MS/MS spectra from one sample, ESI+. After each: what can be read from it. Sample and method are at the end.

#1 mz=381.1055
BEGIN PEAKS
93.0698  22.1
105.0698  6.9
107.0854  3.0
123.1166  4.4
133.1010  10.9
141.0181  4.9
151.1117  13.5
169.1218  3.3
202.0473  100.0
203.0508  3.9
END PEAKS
Composition C18H18N2NaO6+; not identified further. Another ion of the same compound would help confirm this. (p = 0.91). RT = 1.4 min

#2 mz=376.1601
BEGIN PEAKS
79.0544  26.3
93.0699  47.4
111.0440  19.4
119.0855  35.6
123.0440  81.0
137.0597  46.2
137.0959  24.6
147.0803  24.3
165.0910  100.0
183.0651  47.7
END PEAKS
C16H26NO9+; most likely C16H22O9 as [M+NH4]+. No structure assigned. (p = 0.96). RT = 1.7 min

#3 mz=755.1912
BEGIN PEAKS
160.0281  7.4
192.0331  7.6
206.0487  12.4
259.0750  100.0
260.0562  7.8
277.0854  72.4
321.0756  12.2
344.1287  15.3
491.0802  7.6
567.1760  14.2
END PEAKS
Not annotated. RT = 1.7 min

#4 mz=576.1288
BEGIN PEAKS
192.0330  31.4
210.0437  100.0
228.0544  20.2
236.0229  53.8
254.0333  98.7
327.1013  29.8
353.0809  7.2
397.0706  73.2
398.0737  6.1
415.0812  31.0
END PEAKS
Unknown. RT = 1.3 min

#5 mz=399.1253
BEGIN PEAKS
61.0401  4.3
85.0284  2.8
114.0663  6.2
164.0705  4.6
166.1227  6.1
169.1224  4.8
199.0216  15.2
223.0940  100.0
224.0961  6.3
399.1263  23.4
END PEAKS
Peaks explained: 223.0940 C10H16NaO4+, 199.0216 C6H8NaO6+, 169.1224 C10H17O2+. C16H24NaO10+; most likely C16H24O10 as [M+Na]+. No structure assigned. (p = 0.93). RT = 1.8 min

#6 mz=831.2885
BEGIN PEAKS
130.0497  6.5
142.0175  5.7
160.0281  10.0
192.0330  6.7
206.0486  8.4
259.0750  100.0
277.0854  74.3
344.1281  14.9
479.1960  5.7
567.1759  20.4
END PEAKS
No annotation. RT = 1.5 min

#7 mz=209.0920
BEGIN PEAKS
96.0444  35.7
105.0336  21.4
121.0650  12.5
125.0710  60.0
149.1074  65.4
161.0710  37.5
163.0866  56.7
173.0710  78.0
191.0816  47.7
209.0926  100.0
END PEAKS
Fragments: 173.0710 C10H9N2O+, 125.0710 C6H9N2O+. C10H13N2O3+; most likely C10H12N2O3 as [M+H]+. No structure assigned. (p = 0.85). RT = 1.1 min.
Candidates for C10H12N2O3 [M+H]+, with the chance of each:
Allobarbital, C=CCC1(CC=C)C(=O)NC(=O)NC1=O: 17%
2,2-bis(hydroxymethyl)-1,3-dihydroquinazolin-4-one, O=C1NC(CO)(CO)Nc2ccccc21: 9%
none of these: 74%

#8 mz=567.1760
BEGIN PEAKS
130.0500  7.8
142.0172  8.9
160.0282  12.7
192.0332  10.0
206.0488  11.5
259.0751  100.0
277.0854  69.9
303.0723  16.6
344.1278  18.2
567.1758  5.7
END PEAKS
No confident match or formula. RT = 1.5 min

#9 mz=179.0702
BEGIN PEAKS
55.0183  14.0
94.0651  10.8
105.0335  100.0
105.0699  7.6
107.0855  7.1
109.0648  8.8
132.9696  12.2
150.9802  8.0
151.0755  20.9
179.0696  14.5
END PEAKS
Fragments: 151.0755 C9H11O2+, 109.0648 C7H9O+, 105.0335 C7H5O+, 55.0183 C3H3O+. Composition C10H11O3+; not identified further. (p = 1.00). RT = 1.1 min

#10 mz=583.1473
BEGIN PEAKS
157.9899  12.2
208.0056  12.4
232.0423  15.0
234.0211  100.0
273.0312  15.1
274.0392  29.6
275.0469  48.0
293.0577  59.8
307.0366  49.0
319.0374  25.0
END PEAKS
No annotation. RT = 1.5 min

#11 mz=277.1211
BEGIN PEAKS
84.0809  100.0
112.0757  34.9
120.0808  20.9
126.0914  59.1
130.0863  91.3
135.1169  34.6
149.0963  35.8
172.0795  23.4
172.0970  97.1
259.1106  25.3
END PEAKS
C11H21N2O4S+ fits the precursor and fragments; [M+H]+ of C11H20N2O4S. Structure not assigned. RT = 1.9 min

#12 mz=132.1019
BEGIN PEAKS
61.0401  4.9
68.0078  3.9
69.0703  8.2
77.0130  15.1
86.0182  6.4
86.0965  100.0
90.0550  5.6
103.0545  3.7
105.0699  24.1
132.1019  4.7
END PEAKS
C6H14NO2+; most likely C6H13NO2 as [M+H]+. No structure assigned. Likely class: Carboxylic acids and derivatives. (p = 0.95). RT = 2.1 min.
Candidates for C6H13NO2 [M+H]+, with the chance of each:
Leucine, CC(C)CC(N)C(=O)O: 15%
Isoleucine, CCC(C)C(N)C(=O)O: 4%
Norleucine, CCCCC(N)C(=O)O: 4%
none of these: 77%

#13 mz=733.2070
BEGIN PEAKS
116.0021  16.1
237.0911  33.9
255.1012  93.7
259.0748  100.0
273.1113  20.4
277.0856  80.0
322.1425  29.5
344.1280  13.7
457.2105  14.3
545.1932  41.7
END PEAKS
No confident match or formula. RT = 1.7 min

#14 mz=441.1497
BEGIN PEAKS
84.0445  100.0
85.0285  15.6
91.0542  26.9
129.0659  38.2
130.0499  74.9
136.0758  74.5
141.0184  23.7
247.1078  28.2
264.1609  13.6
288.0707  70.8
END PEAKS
C19H25N2O10+; most likely C19H24N2O10 as [M+H]+. No structure assigned. Likely class: Carboxylic acids and derivatives. (p = 0.97). RT = 1.1 min.
Candidates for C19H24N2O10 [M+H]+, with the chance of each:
NC(=O)CCC(NC(=O)Cc1ccccc1)C(=O)OC1OC(C(=O)O)C(O)C(O)C1O (in silico): 13%
none of these: 87%

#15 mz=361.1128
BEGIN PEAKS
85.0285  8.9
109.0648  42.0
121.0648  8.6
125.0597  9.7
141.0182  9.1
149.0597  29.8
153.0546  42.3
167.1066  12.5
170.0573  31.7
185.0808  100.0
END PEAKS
C15H21O10+; most likely C15H20O10 as [M+H]+. No structure assigned. Likely class: Organooxygen compounds. (p = 0.97). RT = 1.8 min

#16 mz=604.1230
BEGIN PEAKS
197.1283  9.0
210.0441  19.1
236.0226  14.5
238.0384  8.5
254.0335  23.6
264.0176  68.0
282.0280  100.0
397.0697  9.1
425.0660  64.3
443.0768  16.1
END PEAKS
Unassigned. RT = 1.4 min

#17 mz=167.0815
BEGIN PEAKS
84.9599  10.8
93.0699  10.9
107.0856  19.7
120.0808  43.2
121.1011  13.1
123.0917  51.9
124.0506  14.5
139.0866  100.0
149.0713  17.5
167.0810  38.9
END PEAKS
Fragments: 149.0713 C8H9N2O+, 139.0866 C7H11N2O+, 123.0917 C7H11N2+. C8H11N2O2+; most likely C8H10N2O2 as [M+H]+. No structure assigned. (p = 0.95). RT = 1.1 min

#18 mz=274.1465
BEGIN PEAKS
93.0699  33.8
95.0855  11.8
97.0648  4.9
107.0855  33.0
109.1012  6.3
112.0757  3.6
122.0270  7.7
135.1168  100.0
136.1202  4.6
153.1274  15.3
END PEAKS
Composition C13H24NO3S+; not identified further. (p = 0.99). RT = 1.8 min

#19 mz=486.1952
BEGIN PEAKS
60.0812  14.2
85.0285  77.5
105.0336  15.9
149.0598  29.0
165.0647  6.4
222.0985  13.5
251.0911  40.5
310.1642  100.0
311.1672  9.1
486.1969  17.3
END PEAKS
Peaks explained: 310.1642 C16H24NO5+, 251.0911 C13H15O5+, 149.0598 C9H9O2+, 85.0285 C4H5O2+. C22H32NO11+; most likely C22H31NO11 as [M+H]+. No structure assigned. (p = 0.93). RT = 1.4 min.
Candidates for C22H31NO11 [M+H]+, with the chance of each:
C[N+](C)(C)CC(CC(=O)[O-])OC(=O)CCc1cccc(OC2OC(C(=O)O)C(O)C(O)C2O)c1 (in silico): 15%
C[N+](C)(C)CC(CC(=O)[O-])OC(=O)CCc1ccccc1OC1OC(C(=O)O)C(O)C(O)C1O (in silico): 4%
none of these: 81%

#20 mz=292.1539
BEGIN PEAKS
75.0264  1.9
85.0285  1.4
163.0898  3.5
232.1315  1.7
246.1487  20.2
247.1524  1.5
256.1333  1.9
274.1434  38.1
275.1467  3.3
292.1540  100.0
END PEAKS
Fragments: 274.1434 C16H20NO3+, 256.1333 C16H18NO2+, 246.1487 C15H20NO2+. C16H22NO4+; most likely C16H21NO4 as [M+H]+. No structure assigned. (p = 0.83). RT = 2.1 min.
Candidates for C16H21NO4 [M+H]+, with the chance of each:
O=C1CC2CC3C(=O)C4(O)N5CCCC13C4(C2)C(O)CC5: 21%
O=C1C=C2C(O)(CCCN3CCC4=CCC(O)CC423)CO1: 4%
none of these: 75%

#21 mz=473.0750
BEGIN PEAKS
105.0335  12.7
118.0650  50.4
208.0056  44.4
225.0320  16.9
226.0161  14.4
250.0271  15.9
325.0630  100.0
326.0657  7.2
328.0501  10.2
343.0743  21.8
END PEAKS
Unknown. RT = 1.3 min

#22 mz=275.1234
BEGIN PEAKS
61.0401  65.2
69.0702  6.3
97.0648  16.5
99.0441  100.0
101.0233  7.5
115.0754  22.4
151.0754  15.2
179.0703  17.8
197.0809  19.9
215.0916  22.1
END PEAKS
C11H19N2O6+; most likely C11H18N2O6 as [M+H]+. No structure assigned. (p = 0.82). RT = 1.2 min

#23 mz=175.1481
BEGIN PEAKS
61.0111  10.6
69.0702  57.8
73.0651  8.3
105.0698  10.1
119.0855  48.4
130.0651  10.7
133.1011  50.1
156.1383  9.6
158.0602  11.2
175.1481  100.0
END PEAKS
Composition C13H19+; not identified further. (p = 0.98). RT = 1.9 min

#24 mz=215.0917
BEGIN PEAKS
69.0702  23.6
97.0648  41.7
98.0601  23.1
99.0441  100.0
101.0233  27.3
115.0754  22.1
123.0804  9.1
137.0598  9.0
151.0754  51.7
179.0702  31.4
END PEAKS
Composition C10H15O5+; not identified further. (p = 1.00). RT = 1.1 min

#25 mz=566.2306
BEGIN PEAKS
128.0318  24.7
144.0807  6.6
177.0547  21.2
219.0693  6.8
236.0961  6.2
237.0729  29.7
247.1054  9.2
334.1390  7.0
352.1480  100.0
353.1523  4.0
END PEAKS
Not annotated. RT = 1.2 min

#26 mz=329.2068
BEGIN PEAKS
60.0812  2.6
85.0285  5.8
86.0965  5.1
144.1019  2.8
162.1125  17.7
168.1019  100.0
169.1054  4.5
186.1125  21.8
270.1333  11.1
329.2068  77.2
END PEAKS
Main product ions: 186.1125 C9H16NO3+, 168.1019 C9H14NO2+. C16H29N2O5+; most likely C16H28N2O5 as [M+H]+. No structure assigned. (p = 0.82). RT = 2.0 min.
Candidates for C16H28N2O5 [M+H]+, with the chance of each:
C[N+](C)(C)CC(CC(=O)[O-])OC(=O)CCC(=O)N1CCCCC1 (in silico): 18%
none of these: 82%

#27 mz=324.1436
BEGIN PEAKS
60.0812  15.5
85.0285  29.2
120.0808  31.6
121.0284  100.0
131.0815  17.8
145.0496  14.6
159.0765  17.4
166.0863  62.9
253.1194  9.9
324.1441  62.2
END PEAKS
Fragment formulas: 166.0863 C9H12NO2+, 121.0284 C7H5O2+. Composition C16H22NO6+; not identified further. (p = 0.99). RT = 1.2 min

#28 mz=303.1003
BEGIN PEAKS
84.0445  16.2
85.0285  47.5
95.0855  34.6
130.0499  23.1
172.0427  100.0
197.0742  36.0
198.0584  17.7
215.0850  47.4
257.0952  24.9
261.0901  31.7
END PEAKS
C12H19N2O5S+; most likely C12H18N2O5S as [M+H]+. No structure assigned. (p = 0.88). RT = 2.1 min

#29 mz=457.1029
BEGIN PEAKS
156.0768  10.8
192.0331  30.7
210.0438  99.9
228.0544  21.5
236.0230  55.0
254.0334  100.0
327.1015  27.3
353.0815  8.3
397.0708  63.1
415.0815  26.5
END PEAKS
No annotation. RT = 1.3 min

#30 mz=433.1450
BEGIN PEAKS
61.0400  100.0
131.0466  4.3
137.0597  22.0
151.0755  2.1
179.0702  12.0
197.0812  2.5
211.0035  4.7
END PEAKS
Unassigned. RT = 1.8 min

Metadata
Sample origin: Homo sapiens
MS platform: Q Exactive
Study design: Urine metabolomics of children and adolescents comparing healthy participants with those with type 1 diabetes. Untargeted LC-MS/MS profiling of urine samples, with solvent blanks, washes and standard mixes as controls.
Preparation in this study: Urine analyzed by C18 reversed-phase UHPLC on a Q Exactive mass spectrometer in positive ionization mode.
Material: urine
Clinical group: healthy
Method: C18 RP-UHPLC positive mode, Q Exactive
Data set: SEED Grants - - Urine
